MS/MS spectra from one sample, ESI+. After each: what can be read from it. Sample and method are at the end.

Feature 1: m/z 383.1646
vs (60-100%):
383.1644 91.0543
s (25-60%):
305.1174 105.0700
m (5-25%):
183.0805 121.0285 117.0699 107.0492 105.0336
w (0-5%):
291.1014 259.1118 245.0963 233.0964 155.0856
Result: Tentative composition C26H23O3+. Estimated probability 0.90. Retention time: 5.3 min.
Annotated peaks: 91.0543 = C7H7+ | 105.0336 = C7H5O+ | 105.0700 = C8H9+ | 107.0492 = C7H7O+ | 117.0699 = C9H9+ | 121.0285 = C7H5O2+ | 155.0856 = C12H11+ | 183.0805 = C13H11O+ | 233.0964 = C17H13O+ | 245.0963 = C18H13O+ | 259.1118 = C19H15O+ | 291.1014 = C19H15O3+ | 305.1174 = C20H17O3+ | 383.1644 = C26H23O3+ precursor

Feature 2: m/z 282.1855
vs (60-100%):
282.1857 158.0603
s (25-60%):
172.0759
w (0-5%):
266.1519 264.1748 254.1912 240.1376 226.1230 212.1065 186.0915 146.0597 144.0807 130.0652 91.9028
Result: Ion C19H24NO+, likely [M+H]+ of C19H23NO; structure open. Estimated probability 0.96. Retention time: 5.5 min.
Annotated peaks: 130.0652 = C9H8N+ | 146.0597 = C9H8NO+ | 158.0603 = C10H8NO+ | 172.0759 = C11H10NO+ | 226.1230 = C15H16NO+ | 282.1857 = C19H24NO+ precursor

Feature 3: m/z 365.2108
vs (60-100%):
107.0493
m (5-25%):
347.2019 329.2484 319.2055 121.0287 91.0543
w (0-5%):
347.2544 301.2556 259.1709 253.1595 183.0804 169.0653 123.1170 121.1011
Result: Tentative composition C24H29O3+. Estimated probability 0.80. Retention time: 5.4 min.
Annotated peaks: 91.0543 = C7H7+ | 107.0493 = C7H7O+ | 121.0287 = C7H5O2+ | 319.2055 = C23H27O+ | 347.2019 = C24H27O2+

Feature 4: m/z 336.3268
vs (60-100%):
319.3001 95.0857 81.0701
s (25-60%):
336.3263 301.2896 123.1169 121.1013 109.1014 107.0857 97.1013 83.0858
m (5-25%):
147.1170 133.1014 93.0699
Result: Ion C22H42NO+, likely [M+H]+ of C22H41NO; structure open. Estimated probability 0.95. Retention time: 6.1 min.
Annotated peaks: 81.0701 = C6H9+ | 83.0858 = C6H11+ | 93.0699 = C7H9+ | 95.0857 = C7H11+ | 97.1013 = C7H13+ | 107.0857 = C8H11+ | 109.1014 = C8H13+ | 121.1013 = C9H13+ | 123.1169 = C9H15+ | 133.1014 = C10H13+ | 147.1170 = C11H15+ | 301.2896 = C22H37+ | 319.3001 = C22H39O+ | 336.3263 = C22H42NO+ precursor

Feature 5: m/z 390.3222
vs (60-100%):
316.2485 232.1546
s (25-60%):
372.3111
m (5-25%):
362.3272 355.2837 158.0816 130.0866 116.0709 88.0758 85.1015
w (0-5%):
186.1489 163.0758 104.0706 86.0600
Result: Ion C21H44NO5+, likely [M+H]+ of C21H43NO5; structure open. Estimated probability 0.74. Retention time: 5.3 min.
Annotated peaks: 85.1015 = C6H13+ | 86.0600 = C4H8NO+ | 88.0758 = C4H10NO+ | 116.0709 = C5H10NO2+ | 130.0866 = C6H12NO2+ | 158.0816 = C7H12NO3+ | 163.0758 = C10H11O2+ | 232.1546 = C11H22NO4+ | 316.2485 = C17H34NO4+ | 355.2837 = C21H39O4+ | 362.3272 = C20H44NO4+ | 372.3111 = C21H42NO4+

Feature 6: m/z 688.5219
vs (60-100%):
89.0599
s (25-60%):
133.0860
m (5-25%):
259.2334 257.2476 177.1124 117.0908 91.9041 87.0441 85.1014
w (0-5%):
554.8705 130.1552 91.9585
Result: Ion C34H74NO12+, likely [M+NH4]+ of C34H70O12; structure open. Likely class: Organooxygen compounds. Estimated probability 0.96. Retention time: 5.6 min.
Annotated peaks: 85.1014 = C6H13+ | 87.0441 = C4H7O2+ | 89.0599 = C4H9O2+ | 117.0908 = C6H13O2+ | 133.0860 = C6H13O3+ | 177.1124 = C8H17O4+ | 257.2476 = C16H33O2+
Candidates for C34H70O12 [M+NH4]+, with the chance of each: CCCCCCCCCCCCOCCOCCOCCOCCOCCOCCOCCOCCOCCOCCOCCO: 0.46 | CCCCCCCCCCOCC(C)OCC(C)OCCOCCOCCOCCOCCOCCOCCOCCOCCO (in silico): 0.06 | not listed: 0.48

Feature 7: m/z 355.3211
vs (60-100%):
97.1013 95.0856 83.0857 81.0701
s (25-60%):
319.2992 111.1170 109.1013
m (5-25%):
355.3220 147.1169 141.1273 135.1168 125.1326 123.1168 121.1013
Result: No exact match. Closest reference: Lactobacillic acid, CCCCCCC1CC1CCCCCCCCCC(=O)O ([M+H]+ 297.2788), shifted by +58.0419 (+C3H6O). (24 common, 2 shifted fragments) That gives C22H42O3 ([M+H]+). The link is tentative. Retention time: 5.9 min.
Annotated peaks: 81.0701 = C6H9+ | 83.0857 = C6H11+ | 95.0856 = C7H11+ | 97.1013 = C7H13+ | 109.1013 = C8H13+ | 111.1170 = C8H15+ | 121.1013 = C9H13+ | 123.1168 = C9H15+ | 125.1326 = C9H17+ | 135.1168 = C10H15+ | 141.1273 = C9H17O+ | 319.2992 = C22H39O+ | 355.3220 = C22H43O3+ precursor

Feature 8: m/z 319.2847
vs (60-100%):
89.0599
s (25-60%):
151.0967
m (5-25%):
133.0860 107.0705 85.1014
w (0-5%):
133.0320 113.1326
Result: [M+H]+ of C18H38O4. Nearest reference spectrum Triethylene Glycol Monododecyl Ether, O(CCOCCO)CCOCCCCCCCCCCCC; the fit is partial, so an isomer is as likely. Chain, branch and double-bond positions are not determined. Retention time: 5.9 min.
Annotated peaks: 85.1014 = C6H13+ | 107.0705 = C4H11O3+ | 113.1326 = C8H17+ | 151.0967 = C6H15O4+

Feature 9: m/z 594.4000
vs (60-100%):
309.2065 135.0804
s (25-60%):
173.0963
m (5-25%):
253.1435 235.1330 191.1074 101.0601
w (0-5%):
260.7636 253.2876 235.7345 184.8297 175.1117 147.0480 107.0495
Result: Ion C33H56NO8+, likely [M+NH4]+ of C33H52O8; structure open. Estimated probability 0.97. Retention time: 5.6 min.
Annotated peaks: 101.0601 = C5H9O2+ | 107.0495 = C7H7O+ | 135.0804 = C9H11O+ | 173.0963 = C12H13O+ | 175.1117 = C12H15O+ | 191.1074 = C12H15O2+ | 235.1330 = C14H19O3+ | 253.1435 = C14H21O4+ | 309.2065 = C18H29O4+
Candidates for C33H52O8 [M+NH4]+, with the chance of each: CCCCOCCOCC(O)COc1ccc(C(C)(C)c2ccc(OCC(O)COCCOCCCC)cc2)cc1 (in silico): 0.21 | not listed: 0.79

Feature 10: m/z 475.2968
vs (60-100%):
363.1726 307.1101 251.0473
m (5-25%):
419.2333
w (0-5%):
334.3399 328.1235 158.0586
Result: Ion C28H44O4P+, likely [M+H]+ of C28H43O4P; structure open. Likely class: Organic phosphoric acids and derivatives. Estimated probability 0.99. Retention time: 6.1 min.
Annotated peaks: 251.0473 = C12H12O4P+ | 307.1101 = C16H20O4P+ | 363.1726 = C20H28O4P+
Candidates for C28H43O4P [M+H]+, with the chance of each: bis(2,4-ditert-butylphenyl) hydrogen phosphate, CC(C)(C)c1ccc(OP(=O)(O)Oc2ccc(C(C)(C)C)cc2C(C)(C)C)c(C(C)(C)C)c1: 0.36 | not listed: 0.64

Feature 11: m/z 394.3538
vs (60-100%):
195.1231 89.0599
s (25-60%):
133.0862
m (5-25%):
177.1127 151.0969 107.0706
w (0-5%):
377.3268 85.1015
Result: Ion C21H48NO5+, likely [M+NH4]+ of C21H44O5; structure open. Estimated probability 0.98. Retention time: 6.2 min.
Annotated peaks: 107.0706 = C4H11O3+ | 151.0969 = C6H15O4+ | 195.1231 = C8H19O5+
Candidates for C21H44O5 [M+NH4]+, with the chance of each: 2-[2-[2-(2-tridecoxyethoxy)ethoxy]ethoxy]ethanol, CCCCCCCCCCCCCOCCOCCOCCOCCO: 0.13 | 2-[2-[2-(2-tridecan-7-yloxyethoxy)ethoxy]ethoxy]ethanol, CCCCCCC(CCCCCC)OCCOCCOCCOCCO: 0.06 | CCCCCCCCCCCC(C)OCCOCCOCCOCCO (in silico): 0.04 | not listed: 0.77

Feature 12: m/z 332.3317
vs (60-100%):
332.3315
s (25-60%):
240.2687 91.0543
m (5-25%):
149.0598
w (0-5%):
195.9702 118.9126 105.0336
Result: Composition C23H42N+; not identified further. Likely class: Benzene and substituted derivatives. Estimated probability 1.00. Retention time: 5.9 min.
Annotated peaks: 91.0543 = C7H7+ | 240.2687 = C16H34N+ | 332.3315 = C23H42N+ precursor

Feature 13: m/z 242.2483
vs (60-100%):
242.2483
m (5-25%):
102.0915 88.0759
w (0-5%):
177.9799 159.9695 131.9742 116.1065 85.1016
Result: Ion C15H32NO+, likely [M+H]+ of C15H31NO; structure open. Estimated probability 0.99. Retention time: 6.0 min.
Annotated peaks: 85.1016 = C6H13+ | 88.0759 = C4H10NO+ | 102.0915 = C5H12NO+ | 116.1065 = C6H14NO+ | 242.2483 = C15H32NO+ precursor
Candidates for C15H31NO [M+H]+, with the chance of each: Pentadecanamide, CCCCCCCCCCCCCCC(N)=O: 0.27 | not listed: 0.73

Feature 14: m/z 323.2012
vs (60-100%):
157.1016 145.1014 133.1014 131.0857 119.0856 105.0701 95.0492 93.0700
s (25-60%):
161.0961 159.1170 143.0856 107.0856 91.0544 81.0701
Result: Composition C22H27O2+; not identified further. Estimated probability 0.99. Retention time: 5.8 min.
Annotated peaks: 81.0701 = C6H9+ | 91.0544 = C7H7+ | 93.0700 = C7H9+ | 95.0492 = C6H7O+ | 105.0701 = C8H9+ | 107.0856 = C8H11+ | 119.0856 = C9H11+ | 131.0857 = C10H11+ | 133.1014 = C10H13+ | 143.0856 = C11H11+ | 145.1014 = C11H13+ | 157.1016 = C12H13+ | 159.1170 = C12H15+ | 161.0961 = C11H13O+

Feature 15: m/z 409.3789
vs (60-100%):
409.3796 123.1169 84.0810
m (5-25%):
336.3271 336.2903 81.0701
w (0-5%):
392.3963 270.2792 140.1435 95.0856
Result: The ion is best explained as C25H49N2O2+. Retention time: 5.8 min.
Annotated peaks: 81.0701 = C6H9+ | 84.0810 = C5H10N+ | 95.0856 = C7H11+ | 123.1169 = C9H15+ | 140.1435 = C9H18N+ | 336.2903 = C21H38NO2+ | 336.3271 = C22H42NO+ | 409.3796 = C25H49N2O2+ precursor

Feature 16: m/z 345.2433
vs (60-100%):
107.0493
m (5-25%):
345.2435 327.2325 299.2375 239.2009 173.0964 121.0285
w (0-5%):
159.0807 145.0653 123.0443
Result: Composition C22H33O3+; not identified further. Estimated probability 0.99. Retention time: 6.0 min.
Annotated peaks: 107.0493 = C7H7O+ | 121.0285 = C7H5O2+ | 173.0964 = C12H13O+ | 239.2009 = C15H27O2+ | 299.2375 = C21H31O+ | 327.2325 = C22H31O2+ | 345.2435 = C22H33O3+ precursor

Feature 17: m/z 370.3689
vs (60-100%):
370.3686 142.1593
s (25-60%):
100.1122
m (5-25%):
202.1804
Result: Ion C23H48NO2+, likely [M+H]+ of C23H47NO2; structure open. Likely class: Fatty Acyls. Estimated probability 0.99. Retention time: 6.0 min.
Annotated peaks: 100.1122 = C6H14N+ | 142.1593 = C9H20N+ | 202.1804 = C11H24NO2+ | 370.3686 = C23H48NO2+ precursor
Candidates for C23H47NO2 [M+H]+, with the chance of each: CCCCCCCCCCCCOC(=O)CCN(CCCC)CCCC (in silico): 0.15 | not listed: 0.85

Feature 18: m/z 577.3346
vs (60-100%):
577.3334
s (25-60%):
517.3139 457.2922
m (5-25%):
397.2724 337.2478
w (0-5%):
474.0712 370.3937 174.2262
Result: Composition C30H50NaO9+; not identified further. Estimated probability 0.97. Retention time: 5.7 min.
Annotated peaks: 397.2724 = C24H38NaO3+ | 457.2922 = C26H42NaO5+ | 517.3139 = C28H46NaO7+ | 577.3334 = C30H50NaO9+ precursor

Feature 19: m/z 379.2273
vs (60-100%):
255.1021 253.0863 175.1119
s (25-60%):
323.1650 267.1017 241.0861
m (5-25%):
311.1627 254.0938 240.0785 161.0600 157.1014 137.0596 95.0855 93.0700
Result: Ion C25H31O3+, likely [M+H]+ of C25H30O3; structure open. Estimated probability 0.74. Retention time: 5.7 min.
Annotated peaks: 93.0700 = C7H9+ | 95.0855 = C7H11+ | 137.0596 = C8H9O2+ | 157.1014 = C12H13+ | 161.0600 = C10H9O2+ | 175.1119 = C12H15O+ | 240.0785 = C15H12O3+• | 241.0861 = C15H13O3+ | 253.0863 = C16H13O3+ | 254.0938 = C16H14O3+• | 255.1021 = C16H15O3+ | 267.1017 = C17H15O3+ | 323.1650 = C21H23O3+

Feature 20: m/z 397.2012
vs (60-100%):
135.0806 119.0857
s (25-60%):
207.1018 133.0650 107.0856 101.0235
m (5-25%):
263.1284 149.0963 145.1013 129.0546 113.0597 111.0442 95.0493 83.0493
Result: Tentative composition C24H29O5+. Estimated probability 0.58. Retention time: 5.5 min.
Annotated peaks: 83.0493 = C5H7O+ | 95.0493 = C6H7O+ | 101.0235 = C4H5O3+ | 107.0856 = C8H11+ | 111.0442 = C6H7O2+ | 113.0597 = C6H9O2+ | 119.0857 = C9H11+ | 129.0546 = C6H9O3+ | 133.0650 = C9H9O+ | 135.0806 = C9H11O+ | 145.1013 = C11H13+ | 149.0963 = C10H13O+ | 207.1018 = C12H15O3+ | 263.1284 = C15H19O4+

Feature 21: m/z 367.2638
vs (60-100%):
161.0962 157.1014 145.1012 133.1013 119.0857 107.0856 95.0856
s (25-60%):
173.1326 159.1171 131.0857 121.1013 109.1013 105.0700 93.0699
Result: Composition C25H35O2+; not identified further. Estimated probability 0.99. Retention time: 5.9 min.
Annotated peaks: 93.0699 = C7H9+ | 95.0856 = C7H11+ | 105.0700 = C8H9+ | 107.0856 = C8H11+ | 109.1013 = C8H13+ | 119.0857 = C9H11+ | 121.1013 = C9H13+ | 131.0857 = C10H11+ | 133.1013 = C10H13+ | 145.1012 = C11H13+ | 157.1014 = C12H13+ | 159.1171 = C12H15+ | 161.0962 = C11H13O+ | 173.1326 = C13H17+
Candidates, with the chance of each: CC(C=O)=CC=CC=C(C)C=CC=C(C)C=CC1C(C)=CC(O)CC1(C)C as [M+H]+: 0.19 | CC(C=O)=CC=CC=C(C)C=CC=C(C)C=CC1(O)C(C)(C)CCCC1(C)O as [M+H-H2O]+: 0.08 | not listed: 0.73

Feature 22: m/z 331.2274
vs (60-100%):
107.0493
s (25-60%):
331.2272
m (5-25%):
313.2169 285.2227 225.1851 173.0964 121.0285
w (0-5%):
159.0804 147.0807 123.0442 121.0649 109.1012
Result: Composition C21H31O3+; not identified further. Estimated probability 0.99. Retention time: 5.5 min.
Annotated peaks: 107.0493 = C7H7O+ | 121.0285 = C7H5O2+ | 173.0964 = C12H13O+ | 225.1851 = C14H25O2+ | 285.2227 = C20H29O+ | 313.2169 = C21H29O2+ | 331.2272 = C21H31O3+ precursor

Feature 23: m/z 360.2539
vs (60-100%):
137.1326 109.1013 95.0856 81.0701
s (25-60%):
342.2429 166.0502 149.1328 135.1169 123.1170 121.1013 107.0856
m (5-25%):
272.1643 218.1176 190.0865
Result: Ion C22H34NO3+, likely [M+H]+ of C22H33NO3; structure open. Estimated probability 0.84. Retention time: 5.9 min.
Annotated peaks: 81.0701 = C6H9+ | 95.0856 = C7H11+ | 107.0856 = C8H11+ | 109.1013 = C8H13+ | 121.1013 = C9H13+ | 123.1170 = C9H15+ | 135.1169 = C10H15+ | 137.1326 = C10H17+ | 149.1328 = C11H17+ | 166.0502 = C8H8NO3+ | 190.0865 = C11H12NO2+ | 218.1176 = C13H16NO2+ | 272.1643 = C17H22NO2+ | 342.2429 = C22H32NO2+

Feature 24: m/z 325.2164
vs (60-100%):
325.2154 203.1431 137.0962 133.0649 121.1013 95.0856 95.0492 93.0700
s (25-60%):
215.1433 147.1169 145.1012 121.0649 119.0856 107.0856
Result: Composition C22H29O2+; not identified further. Estimated probability 1.00. Retention time: 5.6 min.
Annotated peaks: 93.0700 = C7H9+ | 95.0492 = C6H7O+ | 95.0856 = C7H11+ | 107.0856 = C8H11+ | 119.0856 = C9H11+ | 121.0649 = C8H9O+ | 121.1013 = C9H13+ | 133.0649 = C9H9O+ | 137.0962 = C9H13O+ | 145.1012 = C11H13+ | 147.1169 = C11H15+ | 203.1431 = C14H19O+ | 215.1433 = C15H19O+ | 325.2154 = C22H29O2+ precursor

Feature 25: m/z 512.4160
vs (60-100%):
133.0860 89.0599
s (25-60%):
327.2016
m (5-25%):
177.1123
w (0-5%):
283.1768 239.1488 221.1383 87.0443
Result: Ion C26H58NO8+, likely [M+NH4]+ of C26H54O8; structure open. Estimated probability 0.96. Retention time: 5.6 min.
Annotated peaks: 89.0599 = C4H9O2+ | 133.0860 = C6H13O3+ | 177.1123 = C8H17O4+ | 239.1488 = C10H23O6+ | 327.2016 = C14H31O8+
Candidates for C26H54O8 [M+NH4]+, with the chance of each: Dodecylheptaglycol, CCCCCCCCCCCCOCCOCCOCCOCCOCCOCCOCCO: 0.30 | CCCCCCCCCCC(C)OCCOCCOCCOCCOCCOCCOCCO (in silico): 0.05 | not listed: 0.65

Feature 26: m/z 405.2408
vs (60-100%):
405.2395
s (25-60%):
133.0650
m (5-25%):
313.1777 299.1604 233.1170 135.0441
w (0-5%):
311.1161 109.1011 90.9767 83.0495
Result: Composition C25H34NaO3+; not identified further. This ion alone may not settle the call. Estimated probability 0.91. Retention time: 5.6 min.
Annotated peaks: 83.0495 = C5H7O+ | 109.1011 = C8H13+ | 133.0650 = C9H9O+ | 135.0441 = C8H7O2+ | 233.1170 = C14H17O3+ | 313.1777 = C18H26NaO3+ | 405.2395 = C25H34NaO3+ precursor

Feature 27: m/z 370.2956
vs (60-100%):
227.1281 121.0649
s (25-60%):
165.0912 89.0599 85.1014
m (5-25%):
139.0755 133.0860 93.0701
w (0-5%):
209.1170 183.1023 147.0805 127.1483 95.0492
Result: Ion C21H40NO4+, likely [M+NH4]+ of C21H36O4; structure open. Estimated probability 0.99. Retention time: 5.6 min.
Annotated peaks: 85.1014 = C6H13+ | 93.0701 = C7H9+ | 95.0492 = C6H7O+ | 121.0649 = C8H9O+ | 139.0755 = C8H11O2+ | 165.0912 = C10H13O2+ | 227.1281 = C12H19O4+
Candidates for C21H36O4 [M+NH4]+, with the chance of each: CCCCCCC(C)(C)c1ccc(OCCOCCOCCO)cc1: 0.29 | not listed: 0.71

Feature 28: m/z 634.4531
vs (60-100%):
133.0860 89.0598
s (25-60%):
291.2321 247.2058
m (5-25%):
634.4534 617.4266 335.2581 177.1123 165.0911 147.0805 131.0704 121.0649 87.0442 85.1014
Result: Level 2: Nonoxynol-9 | C33H60O10 | [M+NH4]+ | CCCCCCCCCc1ccc(OCCOCCOCCOCCOCCOCCOCCOCCOCCO)cc1. Retention time: 5.5 min.
Annotated peaks: 85.1014 = C6H13+ (piece *CCCCCC) | 87.0442 = C4H7O2+ | 89.0598 = C4H9O2+ (piece *CCOCCO) | 121.0649 = C8H9O+ | 131.0704 = C6H11O3+ | 133.0860 = C6H13O3+ (piece *CCOCCOCCO) | 147.0805 = C10H11O+ | 165.0911 = C10H13O2+ | 177.1123 = C8H17O4+ (piece *CCOCCOCCOCCO) | 247.2058 = C17H27O+ (piece *CCOc1ccc(CCCCCCCCC)cc1) | 291.2321 = C19H31O2+ (piece *CCOCCOc1ccc(CCCCCCCCC)cc1) | 335.2581 = C21H35O3+ (piece *CCOCCOCCOc1ccc(CCCCCCCCC)cc1) | 617.4266 = C33H61O10+ | 634.4534 = C33H64NO10+ precursor

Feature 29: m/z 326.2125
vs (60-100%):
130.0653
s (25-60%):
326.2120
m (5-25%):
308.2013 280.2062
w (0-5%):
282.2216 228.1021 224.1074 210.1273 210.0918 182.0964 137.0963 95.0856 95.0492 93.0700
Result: Ion C21H28NO2+, likely [M+H]+ of C21H27NO2; structure open. Estimated probability 0.85. Retention time: 5.5 min.
Annotated peaks: 93.0700 = C7H9+ | 130.0653 = C9H8N+ | 224.1074 = C15H14NO+ | 280.2062 = C20H26N+ | 308.2013 = C21H26NO+ | 326.2120 = C21H28NO2+ precursor

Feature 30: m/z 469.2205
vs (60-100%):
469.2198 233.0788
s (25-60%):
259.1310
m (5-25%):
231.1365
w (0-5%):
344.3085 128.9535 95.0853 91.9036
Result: Ion C25H34NaO7+, likely [M+Na]+ of C25H34O7; structure open. Estimated probability 0.92. Retention time: 5.4 min.
Annotated peaks: 231.1365 = C13H20NaO2+ | 233.0788 = C11H14NaO4+ | 259.1310 = C14H20NaO3+ | 469.2198 = C25H34NaO7+ precursor
Candidates for C25H34O7 [M+Na]+, with the chance of each: Cc1c(O)c(C(=O)C(C)C)c(O)c(C(C2=C(O)C(C)(C)C(=O)C(C)(C)C2=O)C(C)C)c1O: 0.30 | COC1=C(C)C(=O)C(C(c2c(O)c(C)c(O)c(C(=O)C(C)C)c2O)C(C)C)=C(O)C1(C)C: 0.04 | CC(C)CC(=O)c1c(O)cc(O)c(C(C2=C(O)C(C)(C)C(=O)C(C)(C)C2=O)C(C)C)c1O: 0.03 | not listed: 0.63

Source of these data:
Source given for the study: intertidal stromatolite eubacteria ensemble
MS platform: Q Exactive
Preparation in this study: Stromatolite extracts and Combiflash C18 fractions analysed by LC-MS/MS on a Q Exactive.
Setting: intertidal pool
Dataset: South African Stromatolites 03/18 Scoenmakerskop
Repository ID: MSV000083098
